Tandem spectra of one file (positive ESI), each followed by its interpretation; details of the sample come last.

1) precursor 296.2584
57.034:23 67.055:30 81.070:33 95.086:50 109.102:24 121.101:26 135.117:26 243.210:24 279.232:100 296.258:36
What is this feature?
Composition C18H34NO2+; not identified further. CE 30.
Peak assignments: m/z 57.034 C3H5O+; m/z 67.055 C5H7+; m/z 81.070 C6H9+; m/z 95.086 C7H11+; m/z 109.102 C8H13+; m/z 121.101 C9H13+; m/z 135.117 C10H15+; m/z 279.232 C18H31O2+; m/z 296.258 precursor

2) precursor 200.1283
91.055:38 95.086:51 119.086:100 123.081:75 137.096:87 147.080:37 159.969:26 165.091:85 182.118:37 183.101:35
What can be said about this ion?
Composition C10H18NO3+; not identified further. CE 30.
Peak assignments: m/z 91.055 C7H7+; m/z 95.086 C7H11+; m/z 119.086 C9H11+; m/z 123.081 C8H11O+; m/z 137.096 C9H13O+; m/z 147.080 C10H11O+; m/z 165.091 C10H13O2+; m/z 182.118 C10H16NO2+; m/z 183.101 C10H15O3+

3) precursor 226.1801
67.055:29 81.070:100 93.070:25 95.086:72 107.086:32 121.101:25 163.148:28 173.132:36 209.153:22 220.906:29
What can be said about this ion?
Composition C13H24NO2+; not identified further. CE 30.
Peak assignments: m/z 67.055 C5H7+; m/z 81.070 C6H9+; m/z 93.070 C7H9+; m/z 95.086 C7H11+; m/z 107.086 C8H11+; m/z 121.101 C9H13+; m/z 163.148 C12H19+; m/z 173.132 C13H17+; m/z 209.153 C13H21O2+

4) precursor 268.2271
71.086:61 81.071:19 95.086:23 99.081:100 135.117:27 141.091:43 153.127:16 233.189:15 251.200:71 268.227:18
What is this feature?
Composition C16H30NO2+; not identified further. CE 30.
Peak assignments: m/z 71.086 C5H11+; m/z 81.071 C6H9+; m/z 95.086 C7H11+; m/z 99.081 C6H11O+; m/z 135.117 C10H15+; m/z 141.091 C8H13O2+; m/z 153.127 C10H17O+; m/z 251.200 C16H27O2+; m/z 268.227 precursor

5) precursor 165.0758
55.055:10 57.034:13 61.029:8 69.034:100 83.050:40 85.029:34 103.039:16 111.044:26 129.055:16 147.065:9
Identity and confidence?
Composition C6H13O5+; not identified further. Class: Organooxygen compounds. CE 30.
Peak assignments: m/z 55.055 C4H7+; m/z 57.034 C3H5O+; m/z 61.029 C2H5O2+; m/z 69.034 C4H5O+; m/z 83.050 C5H7O+; m/z 85.029 C4H5O2+; m/z 103.039 C4H7O3+; m/z 111.044 C6H7O2+; m/z 129.055 C6H9O3+; m/z 147.065 C6H11O4+

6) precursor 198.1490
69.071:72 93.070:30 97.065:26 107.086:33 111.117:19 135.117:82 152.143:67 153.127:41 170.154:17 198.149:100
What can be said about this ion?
Composition C11H20NO2+; not identified further. CE 30.
Possible structures (probability): azacyclododecane-2,12-dione, O=C1CCCCCCCCCC(=O)N1 as [M+H]+, p=0.09; 11-amino-11-oxoundecanoic acid, NC(=O)CCCCCCCCCC(=O)O as [M+H-H2O]+ (in silico), p=0.03; none of these, p=0.88
Peak assignments: m/z 69.071 C5H9+; m/z 93.070 C7H9+; m/z 97.065 C6H9O+; m/z 107.086 C8H11+; m/z 111.117 C8H15+; m/z 135.117 C10H15+; m/z 152.143 C10H18N+; m/z 153.127 C10H17O+; m/z 170.154 C10H20NO+; m/z 198.149 precursor

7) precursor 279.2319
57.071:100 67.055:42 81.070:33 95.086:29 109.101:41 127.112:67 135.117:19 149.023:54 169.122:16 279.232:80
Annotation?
Composition C18H31O2+; not identified further. CE 30.
Peak assignments: m/z 57.071 C4H9+; m/z 67.055 C5H7+; m/z 81.070 C6H9+; m/z 95.086 C7H11+; m/z 109.101 C8H13+; m/z 127.112 C8H15O+; m/z 135.117 C10H15+; m/z 169.122 C10H17O2+; m/z 279.232 precursor

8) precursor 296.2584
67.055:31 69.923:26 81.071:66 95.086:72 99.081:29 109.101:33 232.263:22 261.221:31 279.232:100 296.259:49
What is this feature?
Composition C18H34NO2+; not identified further. CE 30.
Peak assignments: m/z 67.055 C5H7+; m/z 81.071 C6H9+; m/z 95.086 C7H11+; m/z 99.081 C6H11O+; m/z 109.101 C8H13+; m/z 261.221 C18H29O+; m/z 279.232 C18H31O2+; m/z 296.259 precursor

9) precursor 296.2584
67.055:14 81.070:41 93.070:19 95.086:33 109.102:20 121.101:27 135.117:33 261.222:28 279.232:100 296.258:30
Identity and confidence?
Composition C18H34NO2+; not identified further. CE 30.
Peak assignments: m/z 67.055 C5H7+; m/z 81.070 C6H9+; m/z 93.070 C7H9+; m/z 95.086 C7H11+; m/z 109.102 C8H13+; m/z 121.101 C9H13+; m/z 135.117 C10H15+; m/z 261.222 C18H29O+; m/z 279.232 C18H31O2+; m/z 296.258 precursor

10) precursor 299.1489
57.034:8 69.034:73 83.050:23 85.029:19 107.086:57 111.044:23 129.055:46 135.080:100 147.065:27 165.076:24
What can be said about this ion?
C15H23O6+; most likely C15H22O6 as [M+H]+. No structure assigned. CE 30.
Possible structures for C15H22O6 [M+H]+ (probability): Cc1ccc(C2OCC(O)C(C(O)C(O)CO)O2)cc1C, p=0.14; Cc1ccc(C2OC(CO)C(O)C(C(O)CO)O2)cc1C, p=0.11; Cc1ccc(C2OCC(O)C(C(O)C(O)CO)O2)c(C)c1, p=0.05; none of these, p=0.70
Peak assignments: m/z 57.034 C3H5O+; m/z 69.034 C4H5O+; m/z 83.050 C5H7O+; m/z 85.029 C4H5O2+; m/z 107.086 C8H11+; m/z 111.044 C6H7O2+; m/z 129.055 C6H9O3+; m/z 135.080 C9H11O+; m/z 147.065 C6H11O4+; m/z 165.076 C6H13O5+

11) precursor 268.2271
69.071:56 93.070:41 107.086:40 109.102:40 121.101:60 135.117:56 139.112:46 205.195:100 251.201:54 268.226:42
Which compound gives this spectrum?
Composition C16H30NO2+; not identified further. CE 30.
Peak assignments: m/z 69.071 C5H9+; m/z 93.070 C7H9+; m/z 107.086 C8H11+; m/z 109.102 C8H13+; m/z 121.101 C9H13+; m/z 135.117 C10H15+; m/z 139.112 C9H15O+; m/z 205.195 C15H25+; m/z 251.201 C16H27O2+; m/z 268.226 precursor

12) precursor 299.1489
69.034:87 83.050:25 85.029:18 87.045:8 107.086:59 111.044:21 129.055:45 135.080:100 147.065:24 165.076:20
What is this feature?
C15H23O6+; most likely C15H22O6 as [M+H]+. No structure assigned. CE 30.
Possible structures for C15H22O6 [M+H]+ (probability): Cc1ccc(C2OCC(O)C(C(O)C(O)CO)O2)cc1C, p=0.14; Cc1ccc(C2OC(CO)C(O)C(C(O)CO)O2)cc1C, p=0.11; Cc1ccc(C2OCC(O)C(C(O)C(O)CO)O2)c(C)c1, p=0.05; none of these, p=0.70
Peak assignments: m/z 69.034 C4H5O+; m/z 83.050 C5H7O+; m/z 85.029 C4H5O2+; m/z 87.045 C4H7O2+; m/z 107.086 C8H11+; m/z 111.044 C6H7O2+; m/z 129.055 C6H9O3+; m/z 135.080 C9H11O+; m/z 147.065 C6H11O4+; m/z 165.076 C6H13O5+

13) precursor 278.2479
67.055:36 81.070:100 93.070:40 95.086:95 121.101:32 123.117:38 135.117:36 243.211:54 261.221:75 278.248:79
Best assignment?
Composition C18H32NO+; not identified further. CE 30.
Peak assignments: m/z 67.055 C5H7+; m/z 81.070 C6H9+; m/z 93.070 C7H9+; m/z 95.086 C7H11+; m/z 121.101 C9H13+; m/z 123.117 C9H15+; m/z 135.117 C10H15+; m/z 243.211 C18H27+; m/z 278.248 precursor

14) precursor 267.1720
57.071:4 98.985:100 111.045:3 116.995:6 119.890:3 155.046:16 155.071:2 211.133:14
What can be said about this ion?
[M+H]+ of C12H27O4P: Tributyl phosphate, CCCCOP(=O)(OCCCC)OCCCC. Class: Organic phosphoric acids and derivatives. CE 30.
Possible structures for C12H27O4P [M+H]+ (probability): Tributyl phosphate, CCCCOP(=O)(OCCCC)OCCCC, p=0.91; none of these, p=0.09
Peak assignments: m/z 98.985 H4O4P+; m/z 155.046 C4H12O4P+

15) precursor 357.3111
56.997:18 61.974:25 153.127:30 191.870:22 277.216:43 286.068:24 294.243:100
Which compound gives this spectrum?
Composition C20H41N2O3+; not identified further. Another ion of the same compound would help confirm this. CE 30.
Peak assignments: m/z 56.997 C2HO2+; m/z 153.127 C10H17O+; m/z 294.243 C18H32NO2+

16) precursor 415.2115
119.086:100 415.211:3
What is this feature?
Composition C24H31O6+; not identified further. CE 30.
Possible structures (probability): Schizandrin, COc1cc2c(c(OC)c1OC)-c1c(cc(OC)c(OC)c1OC)CC(C)(O)C(C)C2 as [M+H-H2O]+, p=0.30; Dimethyldibenzylidene sorbitol, Cc1ccc(C2OC3COC(c4ccc(C)c(C)c4)OC3C(C(O)CO)O2)cc1C as [M+H]+, p=0.05; none of these, p=0.65
Peak assignments: m/z 119.086 C9H11+; m/z 415.211 precursor

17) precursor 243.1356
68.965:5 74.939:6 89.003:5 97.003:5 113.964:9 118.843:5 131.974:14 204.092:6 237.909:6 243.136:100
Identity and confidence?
No annotation. CE 30.

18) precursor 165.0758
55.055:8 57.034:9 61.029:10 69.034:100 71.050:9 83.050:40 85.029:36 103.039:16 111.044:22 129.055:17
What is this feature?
Composition C6H13O5+; not identified further. Class: Organooxygen compounds. CE 30.
Peak assignments: m/z 55.055 C4H7+; m/z 57.034 C3H5O+; m/z 61.029 C2H5O2+; m/z 69.034 C4H5O+; m/z 71.050 C4H7O+; m/z 83.050 C5H7O+; m/z 85.029 C4H5O2+; m/z 103.039 C4H7O3+; m/z 111.044 C6H7O2+; m/z 129.055 C6H9O3+

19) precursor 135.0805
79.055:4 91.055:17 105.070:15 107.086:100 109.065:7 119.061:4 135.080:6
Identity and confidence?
Composition C9H11O+; not identified further. Class: Benzene and substituted derivatives. CE 30.
Peak assignments: m/z 91.055 C7H7+; m/z 105.070 C8H9+; m/z 107.086 C8H11+; m/z 109.065 C7H9O+; m/z 135.080 precursor

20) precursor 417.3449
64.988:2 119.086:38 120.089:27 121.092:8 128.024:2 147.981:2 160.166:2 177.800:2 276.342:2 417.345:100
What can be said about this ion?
Unknown. CE 30.

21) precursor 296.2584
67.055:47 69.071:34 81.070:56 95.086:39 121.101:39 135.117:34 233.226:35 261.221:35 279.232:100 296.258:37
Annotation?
Composition C18H34NO2+; not identified further. CE 30.
Peak assignments: m/z 67.055 C5H7+; m/z 69.071 C5H9+; m/z 81.070 C6H9+; m/z 95.086 C7H11+; m/z 121.101 C9H13+; m/z 135.117 C10H15+; m/z 233.226 C17H29+; m/z 261.221 C18H29O+; m/z 279.232 C18H31O2+; m/z 296.258 precursor

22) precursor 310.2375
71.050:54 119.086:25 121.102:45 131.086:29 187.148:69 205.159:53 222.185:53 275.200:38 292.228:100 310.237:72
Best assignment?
Composition C18H32NO3+; not identified further. CE 30.
Peak assignments: m/z 71.050 C4H7O+; m/z 119.086 C9H11+; m/z 121.102 C9H13+; m/z 131.086 C10H11+; m/z 205.159 C14H21O+; m/z 222.185 C14H24NO+; m/z 292.228 C18H30NO2+; m/z 310.237 precursor

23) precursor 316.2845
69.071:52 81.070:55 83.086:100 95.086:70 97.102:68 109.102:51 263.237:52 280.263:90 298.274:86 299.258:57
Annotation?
Composition C18H38NO3+; not identified further. Class: Fatty Acyls. CE 30.
Peak assignments: m/z 69.071 C5H9+; m/z 81.070 C6H9+; m/z 83.086 C6H11+; m/z 95.086 C7H11+; m/z 97.102 C7H13+; m/z 109.102 C8H13+; m/z 298.274 C18H36NO2+

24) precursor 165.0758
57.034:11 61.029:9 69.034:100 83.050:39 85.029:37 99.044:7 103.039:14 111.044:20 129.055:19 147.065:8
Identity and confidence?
Composition C6H13O5+; not identified further. Class: Organooxygen compounds. CE 30.
Peak assignments: m/z 57.034 C3H5O+; m/z 61.029 C2H5O2+; m/z 69.034 C4H5O+; m/z 83.050 C5H7O+; m/z 85.029 C4H5O2+; m/z 99.044 C5H7O2+; m/z 103.039 C4H7O3+; m/z 111.044 C6H7O2+; m/z 129.055 C6H9O3+; m/z 147.065 C6H11O4+

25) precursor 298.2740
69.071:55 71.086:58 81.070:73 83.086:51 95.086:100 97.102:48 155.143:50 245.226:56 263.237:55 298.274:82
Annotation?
Composition C18H36NO2+; not identified further. CE 30.
Peak assignments: m/z 69.071 C5H9+; m/z 71.086 C5H11+; m/z 81.070 C6H9+; m/z 83.086 C6H11+; m/z 95.086 C7H11+; m/z 97.102 C7H13+; m/z 155.143 C10H19O+; m/z 245.226 C18H29+; m/z 263.237 C18H31O+; m/z 298.274 precursor

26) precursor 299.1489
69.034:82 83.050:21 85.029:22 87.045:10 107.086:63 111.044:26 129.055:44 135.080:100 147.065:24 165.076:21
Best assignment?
C15H23O6+; most likely C15H22O6 as [M+H]+. No structure assigned. CE 30.
Possible structures for C15H22O6 [M+H]+ (probability): Cc1ccc(C2OCC(O)C(C(O)C(O)CO)O2)cc1C, p=0.14; Cc1ccc(C2OC(CO)C(O)C(C(O)CO)O2)cc1C, p=0.11; Cc1ccc(C2OCC(O)C(C(O)C(O)CO)O2)c(C)c1, p=0.05; none of these, p=0.70
Peak assignments: m/z 69.034 C4H5O+; m/z 83.050 C5H7O+; m/z 85.029 C4H5O2+; m/z 87.045 C4H7O2+; m/z 107.086 C8H11+; m/z 111.044 C6H7O2+; m/z 129.055 C6H9O3+; m/z 135.080 C9H11O+; m/z 147.065 C6H11O4+; m/z 165.076 C6H13O5+

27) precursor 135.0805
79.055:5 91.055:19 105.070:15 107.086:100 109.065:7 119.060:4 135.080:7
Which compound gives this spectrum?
Composition C9H11O+; not identified further. Class: Benzene and substituted derivatives. CE 30.
Peak assignments: m/z 79.055 C6H7+; m/z 91.055 C7H7+; m/z 105.070 C8H9+; m/z 107.086 C8H11+; m/z 109.065 C7H9O+; m/z 135.080 precursor

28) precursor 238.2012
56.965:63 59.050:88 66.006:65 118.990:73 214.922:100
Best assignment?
No annotation. CE 30.

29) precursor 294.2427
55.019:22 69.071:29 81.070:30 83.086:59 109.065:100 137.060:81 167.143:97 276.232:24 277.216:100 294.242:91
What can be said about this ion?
Composition C18H32NO2+; not identified further. CE 30.
Peak assignments: m/z 55.019 C3H3O+; m/z 69.071 C5H9+; m/z 81.070 C6H9+; m/z 83.086 C6H11+; m/z 109.065 C7H9O+; m/z 137.060 C8H9O2+; m/z 167.143 C11H19O+; m/z 294.242 precursor

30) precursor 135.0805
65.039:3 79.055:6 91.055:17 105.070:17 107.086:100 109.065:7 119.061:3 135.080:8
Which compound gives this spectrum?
Composition C9H11O+; not identified further. Class: Benzene and substituted derivatives. CE 30.
Peak assignments: m/z 79.055 C6H7+; m/z 91.055 C7H7+; m/z 105.070 C8H9+; m/z 107.086 C8H11+; m/z 109.065 C7H9O+; m/z 135.080 precursor

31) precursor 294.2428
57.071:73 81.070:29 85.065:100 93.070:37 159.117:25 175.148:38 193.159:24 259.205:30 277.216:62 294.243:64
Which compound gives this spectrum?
Composition C18H32NO2+; not identified further. CE 30.
Peak assignments: m/z 57.071 C4H9+; m/z 81.070 C6H9+; m/z 85.065 C5H9O+; m/z 93.070 C7H9+; m/z 159.117 C12H15+; m/z 175.148 C13H19+; m/z 193.159 C13H21O+; m/z 277.216 C18H29O2+; m/z 294.243 precursor

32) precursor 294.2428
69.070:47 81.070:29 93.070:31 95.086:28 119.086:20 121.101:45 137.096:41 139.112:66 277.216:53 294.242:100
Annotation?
Composition C18H32NO2+; not identified further. CE 30.
Peak assignments: m/z 69.070 C5H9+; m/z 81.070 C6H9+; m/z 93.070 C7H9+; m/z 95.086 C7H11+; m/z 119.086 C9H11+; m/z 121.101 C9H13+; m/z 137.096 C9H13O+; m/z 139.112 C9H15O+; m/z 294.242 precursor

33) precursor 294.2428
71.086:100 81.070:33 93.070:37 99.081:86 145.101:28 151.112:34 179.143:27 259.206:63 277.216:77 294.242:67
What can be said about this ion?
Composition C18H32NO2+; not identified further. CE 30.
Peak assignments: m/z 71.086 C5H11+; m/z 81.070 C6H9+; m/z 93.070 C7H9+; m/z 99.081 C6H11O+; m/z 145.101 C11H13+; m/z 151.112 C10H15O+; m/z 179.143 C12H19O+; m/z 259.206 C18H27O+; m/z 277.216 C18H29O2+; m/z 294.242 precursor

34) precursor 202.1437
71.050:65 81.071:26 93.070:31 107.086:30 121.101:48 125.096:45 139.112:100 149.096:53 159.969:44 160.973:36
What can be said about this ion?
C10H20NO3+; most likely C10H16O3 as [M+NH4]+. No structure assigned. CE 30.
Peak assignments: m/z 71.050 C4H7O+; m/z 81.071 C6H9+; m/z 93.070 C7H9+; m/z 107.086 C8H11+; m/z 121.101 C9H13+; m/z 125.096 C8H13O+; m/z 139.112 C9H15O+; m/z 149.096 C10H13O+

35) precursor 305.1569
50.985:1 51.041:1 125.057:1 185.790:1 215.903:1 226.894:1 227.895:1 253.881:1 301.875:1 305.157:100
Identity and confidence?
Not annotated. CE 30.

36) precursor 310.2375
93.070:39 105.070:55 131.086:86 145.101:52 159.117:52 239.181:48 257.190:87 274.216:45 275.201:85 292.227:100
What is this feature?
Composition C18H32NO3+; not identified further. CE 30.
Peak assignments: m/z 93.070 C7H9+; m/z 105.070 C8H9+; m/z 131.086 C10H11+; m/z 145.101 C11H13+; m/z 159.117 C12H15+; m/z 239.181 C18H23+; m/z 257.190 C18H25O+; m/z 275.201 C18H27O2+; m/z 292.227 C18H30NO2+

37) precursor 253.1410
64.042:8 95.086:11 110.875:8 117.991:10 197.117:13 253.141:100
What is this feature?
No annotation. CE 30.

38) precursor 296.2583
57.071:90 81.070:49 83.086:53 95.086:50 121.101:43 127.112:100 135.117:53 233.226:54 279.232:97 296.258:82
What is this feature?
Composition C18H34NO2+; not identified further. CE 30.
Peak assignments: m/z 57.071 C4H9+; m/z 81.070 C6H9+; m/z 83.086 C6H11+; m/z 95.086 C7H11+; m/z 121.101 C9H13+; m/z 127.112 C8H15O+; m/z 135.117 C10H15+; m/z 233.226 C17H29+; m/z 279.232 C18H31O2+; m/z 296.258 precursor
